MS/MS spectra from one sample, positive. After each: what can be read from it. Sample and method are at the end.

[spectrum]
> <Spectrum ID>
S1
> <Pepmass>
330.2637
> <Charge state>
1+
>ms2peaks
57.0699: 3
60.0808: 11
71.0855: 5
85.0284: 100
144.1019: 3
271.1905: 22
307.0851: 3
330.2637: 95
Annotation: CAR 11:0, C18H35NO4, [M+H]+; acylcarnitine by its class-specific fragments.
Peak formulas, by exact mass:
m/z 60.0808 C3H10N+
m/z 71.0855 C5H11+
m/z 85.0284 C4H5O2+
m/z 271.1905 C15H27O4+
m/z 330.2637 C18H36NO4+ (precursor)

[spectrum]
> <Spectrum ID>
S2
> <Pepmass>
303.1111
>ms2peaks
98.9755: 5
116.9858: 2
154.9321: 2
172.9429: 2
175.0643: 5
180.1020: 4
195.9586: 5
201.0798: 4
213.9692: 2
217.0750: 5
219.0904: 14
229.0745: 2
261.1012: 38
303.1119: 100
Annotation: No annotation.

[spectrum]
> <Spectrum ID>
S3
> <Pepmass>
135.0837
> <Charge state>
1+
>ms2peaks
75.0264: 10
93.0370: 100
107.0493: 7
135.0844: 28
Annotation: The ion is C6H15OS+.
Peak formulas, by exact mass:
m/z 75.0264 C3H7S+
m/z 93.0370 C3H9OS+
m/z 135.0844 C6H15OS+ (precursor)

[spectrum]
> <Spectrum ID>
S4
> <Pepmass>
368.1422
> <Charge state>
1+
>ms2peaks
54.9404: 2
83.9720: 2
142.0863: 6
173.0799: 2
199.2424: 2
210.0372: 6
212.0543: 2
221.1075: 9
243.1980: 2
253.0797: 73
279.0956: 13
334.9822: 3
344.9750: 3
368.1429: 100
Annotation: Likely formula C20H21N3O2S ([M+H]+, ion C20H22N3O2S+). Class: Benzothiazepines.
Structure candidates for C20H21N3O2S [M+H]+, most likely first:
O=C(O)CCN1CCN(C2=Nc3ccccc3Sc3ccccc32)CC1, p=36%
COC(=O)CN1CCN(C2=Nc3ccccc3Sc3ccccc32)CC1 (in silico), p=14%
not listed, p=50%
Peak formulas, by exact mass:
m/z 142.0863 C7H12NO2+
m/z 210.0372 C13H8NS+
m/z 221.1075 C15H13N2+
m/z 253.0797 C15H13N2S+
m/z 279.0956 C17H15N2S+
m/z 368.1429 C20H22N3O2S+ (precursor)

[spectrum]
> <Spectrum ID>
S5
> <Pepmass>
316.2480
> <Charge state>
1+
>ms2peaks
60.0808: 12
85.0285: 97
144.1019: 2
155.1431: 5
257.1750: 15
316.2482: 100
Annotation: CAR 10:0, C17H33NO4, [M+H]+ (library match). Class: acylcarnitine.
Peak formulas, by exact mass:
m/z 60.0808 C3H10N+
m/z 85.0285 C4H5O2+
m/z 144.1019 C7H14NO2+
m/z 155.1431 C10H19O+
m/z 257.1750 C14H25O4+
m/z 316.2482 C17H34NO4+ (precursor)

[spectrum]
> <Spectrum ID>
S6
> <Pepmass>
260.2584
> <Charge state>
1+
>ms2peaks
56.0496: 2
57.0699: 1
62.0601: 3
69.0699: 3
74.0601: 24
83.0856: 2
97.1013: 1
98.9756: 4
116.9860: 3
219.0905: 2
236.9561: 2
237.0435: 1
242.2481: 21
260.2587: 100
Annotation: Likely formula C15H33NO2 ([M+H]+, ion C15H34NO2+).
Structure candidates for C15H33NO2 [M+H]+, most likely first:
1-(2-hydroxyethylamino)tridecan-2-ol, CCCCCCCCCCCC(O)CNCCO, p=34%
not listed, p=66%
Peak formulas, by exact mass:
m/z 56.0496 C3H6N+
m/z 57.0699 C4H9+
m/z 62.0601 C2H8NO+
m/z 69.0699 C5H9+
m/z 74.0601 C3H8NO+
m/z 83.0856 C6H11+
m/z 97.1013 C7H13+
m/z 242.2481 C15H32NO+
m/z 260.2587 C15H34NO2+ (precursor)

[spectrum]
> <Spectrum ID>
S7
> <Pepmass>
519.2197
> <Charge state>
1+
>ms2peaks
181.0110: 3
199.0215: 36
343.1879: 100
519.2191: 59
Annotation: Likely formula C25H36O10 ([M+Na]+, ion C25H36NaO10+).
Peak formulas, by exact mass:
m/z 199.0215 C6H8NaO6+
m/z 343.1879 C19H28NaO4+
m/z 519.2191 C25H36NaO10+ (precursor)

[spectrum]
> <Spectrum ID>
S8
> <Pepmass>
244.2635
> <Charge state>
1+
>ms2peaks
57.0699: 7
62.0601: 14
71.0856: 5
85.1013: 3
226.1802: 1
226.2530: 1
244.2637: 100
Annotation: Likely formula C15H33NO ([M+H]+, ion C15H34NO+).
Structure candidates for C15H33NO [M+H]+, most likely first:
2-(tridecan-2-ylamino)ethanol, CCCCCCCCCCCC(C)NCCO, p=16%
not listed, p=84%
Peak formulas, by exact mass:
m/z 57.0699 C4H9+
m/z 62.0601 C2H8NO+
m/z 71.0856 C5H11+
m/z 85.1013 C6H13+
m/z 226.2530 C15H32N+
m/z 244.2637 C15H34NO+ (precursor)

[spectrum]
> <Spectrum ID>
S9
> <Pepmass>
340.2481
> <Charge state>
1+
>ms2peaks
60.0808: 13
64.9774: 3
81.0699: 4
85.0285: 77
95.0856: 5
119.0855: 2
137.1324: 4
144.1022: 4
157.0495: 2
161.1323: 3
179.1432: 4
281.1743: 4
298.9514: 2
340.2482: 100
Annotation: Level 3: CAR 12:2 | C19H33NO4 | [M+H]+.
Peak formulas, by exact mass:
m/z 60.0808 C3H10N+
m/z 81.0699 C6H9+
m/z 85.0285 C4H5O2+
m/z 95.0856 C7H11+
m/z 137.1324 C10H17+
m/z 144.1022 C7H14NO2+
m/z 161.1323 C12H17+
m/z 179.1432 C12H19O+
m/z 281.1743 C16H25O4+
m/z 340.2482 C19H34NO4+ (precursor)

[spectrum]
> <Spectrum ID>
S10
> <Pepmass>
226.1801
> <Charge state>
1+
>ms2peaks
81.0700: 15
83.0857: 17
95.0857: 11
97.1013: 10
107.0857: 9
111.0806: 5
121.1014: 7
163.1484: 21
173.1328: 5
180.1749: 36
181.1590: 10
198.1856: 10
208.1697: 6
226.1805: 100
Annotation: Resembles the [M+H-H2O]+ spectrum of FA 13:1;O2 (m/z 227.1642); the precursor differs by +HN -O. (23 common, 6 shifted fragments) That gives C13H24NO2+. Probably O replaced by NH (such as acid to amide); the site is not known. The link is tentative.
Peak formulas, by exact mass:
m/z 81.0700 C6H9+
m/z 83.0857 C6H11+
m/z 95.0857 C7H11+
m/z 97.1013 C7H13+
m/z 107.0857 C8H11+
m/z 111.0806 C7H11O+
m/z 121.1014 C9H13+
m/z 163.1484 C12H19+
m/z 180.1749 C12H22N+
m/z 181.1590 C12H21O+
m/z 226.1805 C13H24NO2+ (precursor)

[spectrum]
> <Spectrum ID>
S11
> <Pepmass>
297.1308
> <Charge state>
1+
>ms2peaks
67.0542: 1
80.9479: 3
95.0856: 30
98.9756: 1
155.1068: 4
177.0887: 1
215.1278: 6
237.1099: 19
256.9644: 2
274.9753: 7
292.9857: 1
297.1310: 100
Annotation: Likely formula C13H22O6 ([M+Na]+, ion C13H22NaO6+). Class: Carboxylic acids and derivatives.
Structure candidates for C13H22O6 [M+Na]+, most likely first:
4,7-diacetyloxyheptyl acetate, CC(=O)OCCCC(CCCOC(C)=O)OC(C)=O, p=4%
2,2-bis(acetyloxymethyl)pentyl acetate, CCCC(COC(C)=O)(COC(C)=O)COC(C)=O, p=4%
(3,5-diacetyloxy-2,4-dimethylpentyl) acetate, CC(=O)OCC(C)C(OC(C)=O)C(C)COC(C)=O, p=4%
CCCCC(OC(C)=O)C(COC(C)=O)OC(C)=O (in silico), p=3%
not listed, p=85%
Peak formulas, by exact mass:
m/z 95.0856 C7H11+
m/z 155.1068 C9H15O2+
m/z 215.1278 C11H19O4+
m/z 237.1099 C11H18NaO4+
m/z 297.1310 C13H22NaO6+ (precursor)

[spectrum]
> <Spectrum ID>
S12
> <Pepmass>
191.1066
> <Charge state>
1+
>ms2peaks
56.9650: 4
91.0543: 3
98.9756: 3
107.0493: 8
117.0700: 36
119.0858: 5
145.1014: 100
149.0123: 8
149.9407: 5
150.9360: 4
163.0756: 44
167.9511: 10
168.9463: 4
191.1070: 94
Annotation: The ion is C12H15O2+.
Peak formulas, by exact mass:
m/z 107.0493 C7H7O+
m/z 117.0700 C9H9+
m/z 119.0858 C9H11+
m/z 145.1014 C11H13+
m/z 163.0756 C10H11O2+
m/z 191.1070 C12H15O2+ (precursor)

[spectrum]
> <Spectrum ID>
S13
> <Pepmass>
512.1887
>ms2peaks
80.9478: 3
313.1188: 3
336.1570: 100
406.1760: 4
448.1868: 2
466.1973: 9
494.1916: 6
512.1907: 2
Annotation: Unknown.

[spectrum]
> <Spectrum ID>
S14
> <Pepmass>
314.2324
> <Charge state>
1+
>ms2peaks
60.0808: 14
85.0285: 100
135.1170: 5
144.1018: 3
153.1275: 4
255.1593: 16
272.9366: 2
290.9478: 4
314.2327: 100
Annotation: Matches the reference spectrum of CAR 10:1: C17H32NO4, ion [M]+. Compound class: acylcarnitine.
Peak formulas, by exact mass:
m/z 60.0808 C3H10N+
m/z 85.0285 C4H5O2+
m/z 135.1170 C10H15+
m/z 153.1275 C10H17O+
m/z 255.1593 C14H23O4+
m/z 314.2327 C17H32NO4+ (precursor)

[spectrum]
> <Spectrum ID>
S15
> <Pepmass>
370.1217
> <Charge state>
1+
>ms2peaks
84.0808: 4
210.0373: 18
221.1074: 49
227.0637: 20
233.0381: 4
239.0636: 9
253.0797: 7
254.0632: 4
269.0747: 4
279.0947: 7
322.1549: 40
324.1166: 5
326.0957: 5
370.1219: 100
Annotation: Likely formula C19H19N3O3S ([M+H]+, ion C19H20N3O3S+). Class: Benzothiazepines.
Structure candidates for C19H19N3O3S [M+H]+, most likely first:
O=C(O)C[N+]1([O-])CCN(C2=Nc3ccccc3Sc3ccccc32)CC1 (in silico), p=19%
not listed, p=81%
Peak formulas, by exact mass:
m/z 84.0808 C5H10N+
m/z 210.0373 C13H8NS+
m/z 221.1074 C15H13N2+
m/z 227.0637 C13H11N2S+
m/z 233.0381 C11H9N2O2S+
m/z 239.0636 C14H11N2S+
m/z 253.0797 C15H13N2S+
m/z 254.0632 C15H12NOS+
m/z 269.0747 C15H13N2OS+
m/z 279.0947 C17H15N2S+
m/z 322.1549 C19H20N3O2+
m/z 324.1166 C18H18N3OS+
m/z 326.0957 C17H16N3O2S+
m/z 370.1219 C19H20N3O3S+ (precursor)

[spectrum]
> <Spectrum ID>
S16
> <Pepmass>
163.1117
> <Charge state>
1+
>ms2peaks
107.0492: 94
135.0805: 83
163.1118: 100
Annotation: The ion is C11H15O+.
Peak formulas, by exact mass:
m/z 107.0492 C7H7O+
m/z 135.0805 C9H11O+
m/z 163.1118 C11H15O+ (precursor)

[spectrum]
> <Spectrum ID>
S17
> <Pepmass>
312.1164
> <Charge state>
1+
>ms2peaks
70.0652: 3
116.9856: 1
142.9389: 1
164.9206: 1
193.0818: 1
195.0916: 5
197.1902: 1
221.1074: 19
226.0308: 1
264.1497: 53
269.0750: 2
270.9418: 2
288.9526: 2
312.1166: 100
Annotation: The ion is C17H18N3OS+. Class: Benzothiazepines.
Peak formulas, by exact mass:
m/z 70.0652 C4H8N+
m/z 195.0916 C13H11N2+
m/z 221.1074 C15H13N2+
m/z 264.1497 C17H18N3+
m/z 312.1166 C17H18N3OS+ (precursor)

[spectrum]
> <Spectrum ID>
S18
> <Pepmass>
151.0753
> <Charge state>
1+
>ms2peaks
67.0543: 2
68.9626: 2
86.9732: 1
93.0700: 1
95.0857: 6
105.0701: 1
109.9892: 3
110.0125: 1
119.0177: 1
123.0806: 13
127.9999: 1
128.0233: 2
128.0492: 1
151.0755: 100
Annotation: The ion is C9H11O2+.
Structure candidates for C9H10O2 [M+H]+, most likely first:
2-Ethyl-4-(2-furanyl)-2-propenal, CCC(C=O)=Cc1ccco1, p=12%
2-methyl-3-(3-methylfuran-2-yl)prop-2-enal, CC(C=O)=Cc1occc1C, p=6%
not listed, p=82%
Peak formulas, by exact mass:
m/z 67.0543 C5H7+
m/z 93.0700 C7H9+
m/z 95.0857 C7H11+
m/z 105.0701 C8H9+
m/z 123.0806 C8H11O+
m/z 151.0755 C9H11O2+ (precursor)

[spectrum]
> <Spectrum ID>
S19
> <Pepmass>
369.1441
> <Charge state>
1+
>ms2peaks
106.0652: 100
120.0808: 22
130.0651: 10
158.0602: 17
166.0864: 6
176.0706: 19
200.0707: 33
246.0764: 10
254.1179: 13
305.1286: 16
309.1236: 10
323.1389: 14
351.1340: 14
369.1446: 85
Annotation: Likely formula C20H20N2O5 ([M+H]+, ion C20H21N2O5+). Class: Carboxylic acids and derivatives.
Structure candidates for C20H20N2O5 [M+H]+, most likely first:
O=C(O)CC(N=Cc1ccccc1)C(=O)NC(Cc1ccccc1)C(=O)O (in silico), p=13%
O=C(O)CC1NC(c2ccccc2)N(C(Cc2ccccc2)C(=O)O)C1=O (in silico), p=5%
not listed, p=82%
Peak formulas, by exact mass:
m/z 106.0652 C7H8N+
m/z 120.0808 C8H10N+
m/z 130.0651 C9H8N+
m/z 158.0602 C10H8NO+
m/z 166.0864 C9H12NO2+
m/z 176.0706 C10H10NO2+
m/z 200.0707 C12H10NO2+
m/z 246.0764 C13H12NO4+
m/z 254.1179 C16H16NO2+
m/z 305.1286 C19H17N2O2+
m/z 309.1236 C18H17N2O3+
m/z 323.1389 C19H19N2O3+
m/z 351.1340 C20H19N2O4+
m/z 369.1446 C20H21N2O5+ (precursor)

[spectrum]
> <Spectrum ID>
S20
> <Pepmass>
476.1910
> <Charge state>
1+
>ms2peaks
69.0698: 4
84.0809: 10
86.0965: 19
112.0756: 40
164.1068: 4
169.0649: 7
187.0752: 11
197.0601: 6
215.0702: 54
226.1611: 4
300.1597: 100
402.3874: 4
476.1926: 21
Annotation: Best ion formula, uncertain: C24H30NO9+.
Peak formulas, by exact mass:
m/z 84.0809 C5H10N+
m/z 86.0965 C5H12N+
m/z 112.0756 C6H10NO+
m/z 169.0649 C12H9O+
m/z 187.0752 C12H11O2+
m/z 197.0601 C13H9O2+
m/z 215.0702 C13H11O3+
m/z 300.1597 C18H22NO3+
m/z 476.1926 C24H30NO9+ (precursor)
